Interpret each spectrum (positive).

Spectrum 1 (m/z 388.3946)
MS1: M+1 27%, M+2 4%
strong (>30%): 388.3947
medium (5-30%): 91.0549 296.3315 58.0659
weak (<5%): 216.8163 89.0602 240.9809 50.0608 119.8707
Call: N-Benzyldimethylstearyl ammonium, CCCCCCCCCCCCCCCCCC[N+](C)(C)Cc1ccccc1 or a close isomer (C27H50N, [M]+). Likely class: Benzene and substituted derivatives. Eluted at 5.7 min.
Candidates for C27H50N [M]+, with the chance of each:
96% N-Benzyldimethylstearyl ammonium, CCCCCCCCCCCCCCCCCC[N+](C)(C)Cc1ccccc1
4% something else
Peak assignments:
58.0659: C3H8N+
91.0549: C7H7+
296.3315: C20H42N+ (C7H8 lost)
388.3947: C27H50N+ (precursor)

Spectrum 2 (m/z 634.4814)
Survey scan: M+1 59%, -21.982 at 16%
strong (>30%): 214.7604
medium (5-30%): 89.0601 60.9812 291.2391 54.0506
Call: Not annotated. Eluted at 5.7 min.

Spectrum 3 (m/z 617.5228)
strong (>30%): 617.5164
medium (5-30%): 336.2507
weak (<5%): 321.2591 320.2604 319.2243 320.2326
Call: No annotation. Eluted at 5.8 min.

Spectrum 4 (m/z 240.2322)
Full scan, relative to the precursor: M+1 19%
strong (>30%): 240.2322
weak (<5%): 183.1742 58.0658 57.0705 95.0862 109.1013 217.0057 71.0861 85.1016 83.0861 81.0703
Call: Composition C15H30NO+; not identified further. Eluted at 5.8 min.
Peak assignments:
57.0705: C4H9+ (C11H21NO lost)
58.0658: C3H8N+ (C12H22O lost)
71.0861: C5H11+ (C10H19NO lost)
81.0703: C6H9+ (C9H21NO lost)
83.0861: C6H11+ (C9H19NO lost)
85.1016: C6H13+ (C9H17NO lost)
95.0862: C7H11+ (C8H19NO lost)
109.1013: C8H13+ (C7H17NO lost)
183.1742: C12H23O+ (C3H7N lost)
240.2322: C15H30NO+ (precursor)

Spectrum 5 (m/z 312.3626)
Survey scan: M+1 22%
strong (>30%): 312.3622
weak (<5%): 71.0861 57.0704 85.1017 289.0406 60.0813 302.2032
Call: Tentative composition C21H46N+. Eluted at 5.8 min.
Peak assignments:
57.0704: C4H9+
60.0813: C3H10N+
71.0861: C5H11+
85.1017: C6H13+
312.3622: C21H46N+ (precursor)

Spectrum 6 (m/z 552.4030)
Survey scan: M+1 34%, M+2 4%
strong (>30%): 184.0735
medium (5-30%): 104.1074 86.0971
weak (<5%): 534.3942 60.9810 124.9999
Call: [M+H]+ of LPC 20:0, C28H58NO7P (rule-based lipid annotation). Eluted at 5.9 min.
Peak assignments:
86.0971: C5H12N+
104.1074: C5H14NO+
184.0735: C5H15NO4P+
534.3942: C28H57NO6P+ (H2O lost)

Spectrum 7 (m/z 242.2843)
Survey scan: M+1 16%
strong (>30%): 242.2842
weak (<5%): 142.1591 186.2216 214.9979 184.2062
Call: Composition C16H36N+; not identified further. Likely class: Organonitrogen compounds. Eluted at 5.9 min.
Peak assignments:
142.1591: C9H20N+ (C7H16 lost)
184.2062: C12H26N+ (C4H10 lost)
186.2216: C12H28N+ (C4H8 lost)
242.2842: C16H36N+ (precursor)

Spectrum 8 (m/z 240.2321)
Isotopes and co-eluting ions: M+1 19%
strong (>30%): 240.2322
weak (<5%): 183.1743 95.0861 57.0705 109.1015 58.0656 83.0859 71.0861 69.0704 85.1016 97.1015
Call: Composition C15H30NO+; not identified further. Eluted at 6.0 min.
Peak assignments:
57.0705: C4H9+ (C11H21NO lost)
58.0656: C3H8N+ (C12H22O lost)
69.0704: C5H9+ (C10H21NO lost)
71.0861: C5H11+ (C10H19NO lost)
83.0859: C6H11+ (C9H19NO lost)
85.1016: C6H13+ (C9H17NO lost)
95.0861: C7H11+ (C8H19NO lost)
97.1015: C7H13+ (C8H17NO lost)
109.1015: C8H13+ (C7H17NO lost)
183.1743: C12H23O+ (C3H7N lost)
240.2322: C15H30NO+ (precursor)

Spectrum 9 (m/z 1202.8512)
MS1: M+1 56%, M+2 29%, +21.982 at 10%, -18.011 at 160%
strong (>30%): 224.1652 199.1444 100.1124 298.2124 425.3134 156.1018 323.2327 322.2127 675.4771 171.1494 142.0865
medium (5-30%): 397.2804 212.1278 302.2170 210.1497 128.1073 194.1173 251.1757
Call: Likely formula C62H111N11O12 ([M+H]+, ion C62H112N11O12+). Likely class: Peptidomimetics. Eluted at 6.1 min.
Peak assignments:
100.1124: C6H14N+
128.1073: C7H14NO+
142.0865: C7H12NO2+
156.1018: C8H14NO2+
171.1494: C9H19N2O+
194.1173: C11H16NO2+
199.1444: C10H19N2O2+
210.1497: C12H20NO2+
212.1278: C9H16N4O2+•
224.1652: C13H22NO2+
251.1757: C14H23N2O2+
322.2127: C17H28N3O3+

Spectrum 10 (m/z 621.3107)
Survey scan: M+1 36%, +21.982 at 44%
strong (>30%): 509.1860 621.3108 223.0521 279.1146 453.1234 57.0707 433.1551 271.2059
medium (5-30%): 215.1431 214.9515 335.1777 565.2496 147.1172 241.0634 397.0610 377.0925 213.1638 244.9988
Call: Likely formula C33H50O7P2 ([M+H]+, ion C33H51O7P2+). Likely class: Benzene and substituted derivatives. Eluted at 6.1 min.
Candidates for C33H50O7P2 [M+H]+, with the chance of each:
30% CC(C)(C)c1ccc(OP2OCC3(CO2)COP(=O)(Oc2ccc(C(C)(C)C)cc2C(C)(C)C)OC3)c(C(C)(C)C)c1
4% CC(C)(C)c1ccc(OP2(=O)OCC3(CO2)COP(=O)(c2ccc(C(C)(C)C)cc2C(C)(C)C)OC3)c(C(C)(C)C)c1 (in silico)
66% something else
Peak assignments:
57.0707: C4H9+
147.1172: C11H15+
213.1638: C16H21+
214.9515: C3H5O7P2+
215.1431: C15H19O+
223.0521: C11H12O3P+
241.0634: C11H14O4P+
244.9988: C5H11O7P2+
271.2059: C19H27O+
279.1146: C15H20O3P+
335.1777: C19H28O3P+
377.0925: C15H23O7P2+
397.0610: C17H19O7P2+
433.1551: C19H31O7P2+ (C14H20 lost)
453.1234: C21H27O7P2+ (C12H24 lost)
509.1860: C25H35O7P2+ (C8H16 lost)
565.2496: C29H43O7P2+ (C4H8 lost)
621.3108: C33H51O7P2+ (precursor)

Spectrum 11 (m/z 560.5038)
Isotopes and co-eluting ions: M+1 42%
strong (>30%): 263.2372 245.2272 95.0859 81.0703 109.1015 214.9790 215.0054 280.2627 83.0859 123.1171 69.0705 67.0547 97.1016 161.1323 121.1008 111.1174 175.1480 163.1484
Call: Composition C36H66NO3+; not identified further. Eluted at 6.1 min.
Peak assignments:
67.0547: C5H7+
69.0705: C5H9+
81.0703: C6H9+
83.0859: C6H11+
95.0859: C7H11+
97.1016: C7H13+
109.1015: C8H13+
111.1174: C8H15+
121.1008: C9H13+
123.1171: C9H15+
161.1323: C12H17+
163.1484: C12H19+
175.1480: C13H19+
245.2272: C18H29+
263.2372: C18H31O+

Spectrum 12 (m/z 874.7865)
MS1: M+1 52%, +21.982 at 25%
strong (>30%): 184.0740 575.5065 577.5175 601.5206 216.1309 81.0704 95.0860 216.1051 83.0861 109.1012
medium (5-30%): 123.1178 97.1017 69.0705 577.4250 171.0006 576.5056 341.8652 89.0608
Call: triacylglycerol; TG 52:3; C55H100O6; [M+NH4]+. Eluted at 6.2 min.
Peak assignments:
69.0705: C5H9+
81.0704: C6H9+
83.0861: C6H11+
95.0860: C7H11+
97.1017: C7H13+
109.1012: C8H13+
123.1178: C9H15+
575.5065: C37H67O4+
601.5206: C39H69O4+

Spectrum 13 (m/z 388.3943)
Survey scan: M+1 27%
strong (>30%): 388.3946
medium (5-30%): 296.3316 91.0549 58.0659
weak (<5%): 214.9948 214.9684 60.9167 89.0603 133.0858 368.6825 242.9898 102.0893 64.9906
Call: N-Benzyldimethylstearyl ammonium, CCCCCCCCCCCCCCCCCC[N+](C)(C)Cc1ccccc1 or a close isomer (C27H50N, [M]+). Likely class: Benzene and substituted derivatives. Eluted at 6.2 min.
Candidates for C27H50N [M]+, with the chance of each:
94% N-Benzyldimethylstearyl ammonium, CCCCCCCCCCCCCCCCCC[N+](C)(C)Cc1ccccc1
6% something else
Peak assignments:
58.0659: C3H8N+
91.0549: C7H7+
296.3316: C20H42N+ (C7H8 lost)
388.3946: C27H50N+ (precursor)

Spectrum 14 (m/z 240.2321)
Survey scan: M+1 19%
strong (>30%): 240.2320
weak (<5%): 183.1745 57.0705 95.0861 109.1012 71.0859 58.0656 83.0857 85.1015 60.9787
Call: Composition C15H30NO+; not identified further. Eluted at 6.2 min.
Peak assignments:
57.0705: C4H9+ (C11H21NO lost)
58.0656: C3H8N+ (C12H22O lost)
71.0859: C5H11+ (C10H19NO lost)
83.0857: C6H11+ (C9H19NO lost)
85.1015: C6H13+ (C9H17NO lost)
95.0861: C7H11+ (C8H19NO lost)
109.1012: C8H13+ (C7H17NO lost)
183.1745: C12H23O+ (C3H7N lost)
240.2320: C15H30NO+ (precursor)

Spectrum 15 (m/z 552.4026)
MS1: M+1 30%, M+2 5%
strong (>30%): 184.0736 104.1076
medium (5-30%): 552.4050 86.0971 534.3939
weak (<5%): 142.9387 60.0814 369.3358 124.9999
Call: [M+H]+ of LPC 20:0, C28H58NO7P (rule-based lipid annotation). Eluted at 6.2 min.
Peak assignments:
86.0971: C5H12N+
104.1076: C5H14NO+
184.0736: C5H15NO4P+
534.3939: C28H57NO6P+ (H2O lost)
552.4050: C28H59NO7P+ (precursor)

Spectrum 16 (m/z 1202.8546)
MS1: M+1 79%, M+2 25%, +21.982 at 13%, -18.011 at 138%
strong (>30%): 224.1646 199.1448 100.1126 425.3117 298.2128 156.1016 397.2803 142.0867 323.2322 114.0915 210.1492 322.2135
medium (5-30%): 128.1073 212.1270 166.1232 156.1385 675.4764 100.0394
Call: Likely formula C62H111N11O12 ([M+H]+, ion C62H112N11O12+). Likely class: Peptidomimetics. Eluted at 6.3 min.
Peak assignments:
100.0394: C4H6NO2+
100.1126: C6H14N+
114.0915: C6H12NO+
128.1073: C7H14NO+
142.0867: C7H12NO2+
156.1016: C8H14NO2+
156.1385: C9H18NO+
166.1232: C10H16NO+
199.1448: C10H19N2O2+
210.1492: C12H20NO2+
212.1270: C7H14N7O+
224.1646: C13H22NO2+
298.2128: C15H28N3O3+
322.2135: C17H28N3O3+
323.2322: C14H27N8O+

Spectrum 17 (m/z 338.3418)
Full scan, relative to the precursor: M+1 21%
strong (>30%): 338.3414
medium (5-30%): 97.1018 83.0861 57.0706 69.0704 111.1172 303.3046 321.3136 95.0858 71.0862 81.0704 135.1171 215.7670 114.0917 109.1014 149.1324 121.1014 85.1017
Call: Lipid FA 22:1 amide (C22H43NO, [M+H]+), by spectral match. Compound class: fatty acid amide. Eluted at 6.3 min.
Peak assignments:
57.0706: C4H9+
69.0704: C5H9+
71.0862: C5H11+
81.0704: C6H9+
83.0861: C6H11+
85.1017: C6H13+
95.0858: C7H11+
97.1018: C7H13+
109.1014: C8H13+
111.1172: C8H15+
114.0917: C6H12NO+
121.1014: C9H13+
135.1171: C10H15+
149.1324: C11H17+ (C11H27NO lost)
303.3046: C22H39+ (H2O + NH3 lost)
338.3414: C22H44NO+ (precursor)

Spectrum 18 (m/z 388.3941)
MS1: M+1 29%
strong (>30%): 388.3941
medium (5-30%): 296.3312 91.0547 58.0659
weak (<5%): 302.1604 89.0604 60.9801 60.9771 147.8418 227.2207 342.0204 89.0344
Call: N-Benzyldimethylstearyl ammonium, CCCCCCCCCCCCCCCCCC[N+](C)(C)Cc1ccccc1 or a close isomer (C27H50N, [M]+). Likely class: Benzene and substituted derivatives. Eluted at 6.4 min.
Candidates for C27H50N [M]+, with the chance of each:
95% N-Benzyldimethylstearyl ammonium, CCCCCCCCCCCCCCCCCC[N+](C)(C)Cc1ccccc1
5% something else
Peak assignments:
58.0659: C3H8N+
91.0547: C7H7+
296.3312: C20H42N+ (C7H8 lost)
388.3941: C27H50N+ (precursor)

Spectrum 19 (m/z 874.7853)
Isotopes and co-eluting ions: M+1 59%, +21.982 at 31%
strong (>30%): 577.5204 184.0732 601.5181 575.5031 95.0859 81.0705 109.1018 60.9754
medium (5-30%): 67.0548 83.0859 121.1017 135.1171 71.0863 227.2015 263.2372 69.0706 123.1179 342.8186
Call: Lipid: TG 52:3 (C55H100O6, [M+NH4]+). Eluted at 6.4 min.
Peak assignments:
67.0548: C5H7+
69.0706: C5H9+
71.0863: C5H11+
81.0705: C6H9+
83.0859: C6H11+
95.0859: C7H11+
109.1018: C8H13+
121.1017: C9H13+
123.1179: C9H15+
135.1171: C10H15+
227.2015: C14H27O2+
263.2372: C18H31O+
575.5031: C37H67O4+
577.5204: C37H69O4+

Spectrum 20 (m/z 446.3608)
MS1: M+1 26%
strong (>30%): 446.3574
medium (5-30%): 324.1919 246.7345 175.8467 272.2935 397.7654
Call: No confident match or formula. Eluted at 6.4 min.

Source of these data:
Organism or sample type: Mus musculus
Acquired on: Thermo Q Exactive HF-X Orbitrap
Study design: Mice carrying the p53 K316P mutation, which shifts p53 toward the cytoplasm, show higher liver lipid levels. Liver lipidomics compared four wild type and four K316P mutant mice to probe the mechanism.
This injection: extract: water/methanol/MTBE liquid-liquid partition; method: reversed phase C18 lipidomics, positive/negative switching; genotype: p53 K316P mutant; strain: C57BL/6J; material: liver
Project: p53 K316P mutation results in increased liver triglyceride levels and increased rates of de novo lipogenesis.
